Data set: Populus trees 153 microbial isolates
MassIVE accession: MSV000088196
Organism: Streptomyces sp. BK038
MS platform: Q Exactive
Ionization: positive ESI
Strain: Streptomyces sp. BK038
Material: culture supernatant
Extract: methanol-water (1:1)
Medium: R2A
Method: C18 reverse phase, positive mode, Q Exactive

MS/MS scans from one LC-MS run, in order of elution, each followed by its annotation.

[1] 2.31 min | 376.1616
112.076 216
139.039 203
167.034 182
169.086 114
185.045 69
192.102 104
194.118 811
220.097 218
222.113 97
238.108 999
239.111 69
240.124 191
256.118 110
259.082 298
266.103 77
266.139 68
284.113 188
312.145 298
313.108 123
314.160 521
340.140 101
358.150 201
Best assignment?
Likely formula C16H25NO9 ([M+H]+, ion C16H26NO9+).
Annotated peaks: 112.076 C6H10NO+; 139.039 C7H7O3+; 167.034 C8H7O4+; 169.086 C9H13O3+; 185.045 C8H9O5+; 192.102 C11H14NO2+; 194.118 C11H16NO2+; 222.113 C12H16NO3+; 238.108 C12H16NO4+; 240.124 C12H18NO4+; 256.118 C12H18NO5+; 259.082 C11H15O7+; 266.103 C13H16NO5+; 266.139 C14H20NO4+; 284.113 C13H18NO6+; 312.145 C15H22NO6+; 314.160 C15H24NO6+; 340.140 C16H22NO7+; 358.150 C16H24NO8+

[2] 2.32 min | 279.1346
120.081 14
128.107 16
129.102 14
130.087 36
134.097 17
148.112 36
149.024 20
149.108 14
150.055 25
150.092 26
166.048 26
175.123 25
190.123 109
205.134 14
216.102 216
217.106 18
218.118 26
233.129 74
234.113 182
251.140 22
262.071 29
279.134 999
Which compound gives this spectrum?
Likely formula C14H18N2O4 ([M+H]+, ion C14H19N2O4+).
Annotated peaks: 120.081 C8H10N+; 128.107 C7H14NO+; 130.087 C6H12NO2+; 134.097 C9H12N+; 148.112 C10H14N+; 149.024 C8H5O3+; 149.108 C9H13N2+; 150.055 C8H8NO2+; 150.092 C9H12NO+; 175.123 C11H15N2+; 190.123 C12H16NO+; 205.134 C12H17N2O+; 216.102 C13H14NO2+; 218.118 C13H16NO2+; 233.129 C13H17N2O2+; 234.113 C13H16NO3+; 251.140 C13H19N2O3+; 279.134 C14H19N2O4+ precursor

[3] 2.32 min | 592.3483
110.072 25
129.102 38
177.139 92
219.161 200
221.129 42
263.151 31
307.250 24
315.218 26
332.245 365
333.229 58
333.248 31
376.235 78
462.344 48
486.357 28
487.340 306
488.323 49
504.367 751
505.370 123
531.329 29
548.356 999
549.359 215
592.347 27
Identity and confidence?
Not annotated.

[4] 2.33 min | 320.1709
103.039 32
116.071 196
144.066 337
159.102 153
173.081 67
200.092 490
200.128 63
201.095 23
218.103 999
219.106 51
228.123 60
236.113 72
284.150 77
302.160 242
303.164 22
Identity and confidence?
Likely formula C14H25NO7 ([M+H]+, ion C14H26NO7+). Class: Carboxylic acids and derivatives.
Annotated peaks: 116.071 C5H10NO2+; 144.066 C6H10NO3+; 159.102 C8H15O3+; 173.081 C8H13O4+; 200.092 C9H14NO4+; 200.128 C10H18NO3+; 218.103 C9H16NO5+; 228.123 C11H18NO4+; 236.113 C9H18NO6+; 284.150 C14H22NO5+; 302.160 C14H24NO6+

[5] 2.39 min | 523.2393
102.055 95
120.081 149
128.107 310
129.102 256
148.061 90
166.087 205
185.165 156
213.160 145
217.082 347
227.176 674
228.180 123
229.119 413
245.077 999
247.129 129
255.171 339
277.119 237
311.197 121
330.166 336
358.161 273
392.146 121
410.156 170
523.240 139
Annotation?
Likely formula C24H34N4O9 ([M+H]+, ion C24H35N4O9+).
Annotated peaks: 102.055 C4H8NO2+; 120.081 C8H10N+; 128.107 C7H14NO+; 148.061 C5H10NO4+; 166.087 C9H12NO2+; 185.165 C10H21N2O+; 213.160 C11H21N2O2+; 217.082 C8H13N2O5+; 227.176 C12H23N2O2+; 229.119 C10H17N2O4+; 245.077 C9H13N2O6+; 247.129 C10H19N2O5+; 255.171 C13H23N2O3+; 277.119 C14H17N2O4+; 311.197 C16H27N2O4+; 330.166 C14H24N3O6+; 358.161 C15H24N3O7+; 392.146 C18H22N3O7+; 410.156 C18H24N3O8+; 523.240 C24H35N4O9+ precursor

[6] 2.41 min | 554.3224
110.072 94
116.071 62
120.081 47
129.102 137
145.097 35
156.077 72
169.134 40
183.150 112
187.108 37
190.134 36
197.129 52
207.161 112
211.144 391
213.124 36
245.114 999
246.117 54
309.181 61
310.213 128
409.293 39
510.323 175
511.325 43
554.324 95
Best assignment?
Likely formula C26H43N5O8 ([M+H]+, ion C26H44N5O8+).
Annotated peaks: 110.072 C5H8N3+; 116.071 C5H10NO2+; 120.081 C8H10N+; 156.077 C6H10N3O2+; 183.150 C10H19N2O+; 197.129 C10H17N2O2+; 207.161 C11H19N4+; 211.144 C11H19N2O2+; 245.114 C10H17N2O5+; 309.181 C16H25N2O4+; 310.213 C16H28N3O3+; 554.324 C26H44N5O8+ precursor
Chance of each structure for C26H43N5O8 [M+H]+: CC(C)CC(N)C(=O)N1CCCC1C(=O)NC(C(=O)N1CCCC1C(=O)NC(CCC(=O)O)C(=O)O)C(C)C (in silico): 9%; CCC(C)C(N)C(=O)N1CCCC1C(=O)NC(C(=O)N1CCCC1C(=O)NC(CCC(=O)O)C(=O)O)C(C)C (in silico): 3%; not listed: 88%

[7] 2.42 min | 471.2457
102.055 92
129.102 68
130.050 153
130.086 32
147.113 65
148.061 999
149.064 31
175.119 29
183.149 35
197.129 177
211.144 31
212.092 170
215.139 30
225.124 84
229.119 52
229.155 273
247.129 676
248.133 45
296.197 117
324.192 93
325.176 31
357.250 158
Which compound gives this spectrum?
Likely formula C21H34N4O8 ([M+H]+, ion C21H35N4O8+).
Annotated peaks: 102.055 C4H8NO2+; 130.050 C5H8NO3+; 147.113 C6H15N2O2+; 148.061 C5H10NO4+; 197.129 C10H17N2O2+; 212.092 C10H14NO4+; 225.124 C11H17N2O3+; 229.119 C10H17N2O4+; 229.155 C11H21N2O3+; 247.129 C10H19N2O5+; 296.197 C15H26N3O3+; 324.192 C16H26N3O4+; 357.250 C17H33N4O4+

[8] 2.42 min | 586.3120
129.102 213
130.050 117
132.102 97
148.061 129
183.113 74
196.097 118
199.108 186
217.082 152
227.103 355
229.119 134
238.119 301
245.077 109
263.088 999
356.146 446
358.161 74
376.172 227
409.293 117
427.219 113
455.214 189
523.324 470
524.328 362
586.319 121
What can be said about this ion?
Ion formula C26H44N5O10+; adduct and structure open.
Annotated peaks: 130.050 C5H8NO3+; 132.102 C6H14NO2+; 148.061 C5H10NO4+; 183.113 C9H15N2O2+; 196.097 C10H14NO3+; 199.108 C9H15N2O3+; 217.082 C8H13N2O5+; 227.103 C10H15N2O4+; 229.119 C10H17N2O4+; 238.119 C11H16N3O3+; 245.077 C9H13N2O6+; 263.088 C9H15N2O7+; 356.146 C15H22N3O7+; 358.161 C15H24N3O7+; 376.172 C15H26N3O8+; 427.219 C19H31N4O7+; 455.214 C20H31N4O8+
